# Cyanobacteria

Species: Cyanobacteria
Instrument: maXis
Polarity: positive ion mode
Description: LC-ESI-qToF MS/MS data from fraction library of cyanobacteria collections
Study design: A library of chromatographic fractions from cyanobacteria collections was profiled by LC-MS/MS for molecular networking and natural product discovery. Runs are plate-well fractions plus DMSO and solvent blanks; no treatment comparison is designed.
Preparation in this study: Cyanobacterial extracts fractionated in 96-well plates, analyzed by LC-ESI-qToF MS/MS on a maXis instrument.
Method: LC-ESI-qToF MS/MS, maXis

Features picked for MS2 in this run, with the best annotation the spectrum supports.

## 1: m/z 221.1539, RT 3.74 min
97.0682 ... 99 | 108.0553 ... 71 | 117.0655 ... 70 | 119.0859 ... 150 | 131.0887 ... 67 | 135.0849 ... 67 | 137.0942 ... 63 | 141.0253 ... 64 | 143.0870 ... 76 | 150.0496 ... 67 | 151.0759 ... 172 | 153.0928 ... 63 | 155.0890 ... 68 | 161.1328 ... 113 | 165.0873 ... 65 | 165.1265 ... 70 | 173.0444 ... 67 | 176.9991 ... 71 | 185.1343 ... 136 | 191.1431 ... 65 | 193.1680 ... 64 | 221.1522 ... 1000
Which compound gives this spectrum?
Composition C14H21O2+; not identified further.
Assigned peaks: m/z 119.0859 C9H11+ loss of C5H10O2 | m/z 137.0942 C9H13O+ loss of C5H8O | m/z 143.0870 C11H11+ loss of C3H10O2 | m/z 151.0759 C9H11O2+ loss of C5H10 | m/z 153.0928 C9H13O2+ loss of C5H8 | m/z 161.1328 C12H17+ loss of C2H4O2 | m/z 165.1265 C11H17O+ loss of C3H4O | m/z 185.1343 C14H17+ loss of 2 H2O | m/z 191.1431 C13H19O+ loss of CH2O | m/z 221.1522 precursor

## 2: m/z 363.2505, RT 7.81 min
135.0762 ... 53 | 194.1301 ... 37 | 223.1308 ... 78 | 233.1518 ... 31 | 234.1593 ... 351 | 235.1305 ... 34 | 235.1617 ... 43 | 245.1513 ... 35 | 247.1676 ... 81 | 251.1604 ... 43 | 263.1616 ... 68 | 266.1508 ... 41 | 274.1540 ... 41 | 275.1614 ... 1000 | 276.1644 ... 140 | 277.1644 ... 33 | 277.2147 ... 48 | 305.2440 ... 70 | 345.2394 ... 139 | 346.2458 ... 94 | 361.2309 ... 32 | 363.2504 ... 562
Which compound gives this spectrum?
Ion C20H36NaO4+, likely [M+Na]+ of C20H36O4; structure open.
Assigned peaks: m/z 135.0762 C7H12NaO+ | m/z 247.1676 C14H24NaO2+ loss of C6H12O2 | m/z 251.1604 C13H24NaO3+ loss of C7H12O | m/z 263.1616 C14H24NaO3+ loss of C6H12O | m/z 275.1614 C15H24NaO3+ loss of C5H12O | m/z 345.2394 C20H34NaO3+ loss of H2O | m/z 363.2504 precursor

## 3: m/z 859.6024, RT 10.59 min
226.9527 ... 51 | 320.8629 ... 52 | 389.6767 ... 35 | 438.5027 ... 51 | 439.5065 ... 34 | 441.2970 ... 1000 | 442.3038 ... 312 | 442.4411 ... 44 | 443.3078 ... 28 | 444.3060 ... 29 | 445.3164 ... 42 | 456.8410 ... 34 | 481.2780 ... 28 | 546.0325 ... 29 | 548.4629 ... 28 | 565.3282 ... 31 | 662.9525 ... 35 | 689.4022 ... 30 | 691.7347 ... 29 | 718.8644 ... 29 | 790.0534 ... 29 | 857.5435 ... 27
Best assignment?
Composition C52H84NaO8+; not identified further. Class: Benzene and substituted derivatives.

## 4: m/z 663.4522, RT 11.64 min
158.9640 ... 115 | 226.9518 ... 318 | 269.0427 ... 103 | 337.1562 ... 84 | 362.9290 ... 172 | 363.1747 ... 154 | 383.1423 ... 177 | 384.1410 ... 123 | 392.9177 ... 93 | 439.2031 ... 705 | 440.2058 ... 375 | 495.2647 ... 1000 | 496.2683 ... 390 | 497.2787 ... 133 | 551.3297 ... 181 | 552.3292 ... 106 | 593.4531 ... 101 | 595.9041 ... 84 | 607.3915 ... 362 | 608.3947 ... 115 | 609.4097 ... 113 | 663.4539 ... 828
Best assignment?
Composition C42H64O4P+; not identified further.
Ranked candidates for C42H63O4P [M+H]+: 32% Tris(2,4-di-tert-butylphenyl)phosphate, CC(C)(C)c1ccc(OP(=O)(Oc2ccc(C(C)(C)C)cc2C(C)(C)C)Oc2ccc(C(C)(C)C)cc2C(C)(C)C)c(C(C)(C)C)c1 | 5% CC(C)(C)c1cc(OP(=O)(Oc2ccc(C(C)(C)C)cc2C(C)(C)C)Oc2ccc(C(C)(C)C)cc2C(C)(C)C)cc(C(C)(C)C)c1 | 4% tris(2,6-ditert-butylphenyl) phosphate, CC(C)(C)c1cccc(C(C)(C)C)c1OP(=O)(Oc1c(C(C)(C)C)cccc1C(C)(C)C)Oc1c(C(C)(C)C)cccc1C(C)(C)C | 4% tris(2,5-ditert-butylphenyl) phosphate, CC(C)(C)c1ccc(C(C)(C)C)c(OP(=O)(Oc2cc(C(C)(C)C)ccc2C(C)(C)C)Oc2cc(C(C)(C)C)ccc2C(C)(C)C)c1 | 55% none of these
Assigned peaks: m/z 383.1423 C22H24O4P+ | m/z 439.2031 C26H32O4P+ | m/z 495.2647 C30H40O4P+ loss of C12H24 | m/z 497.2787 C30H42O4P+ loss of C12H22 | m/z 551.3297 C34H48O4P+ loss of C8H16 | m/z 607.3915 C38H56O4P+ loss of C4H8 | m/z 609.4097 C38H58O4P+ loss of C4H6 | m/z 663.4539 precursor
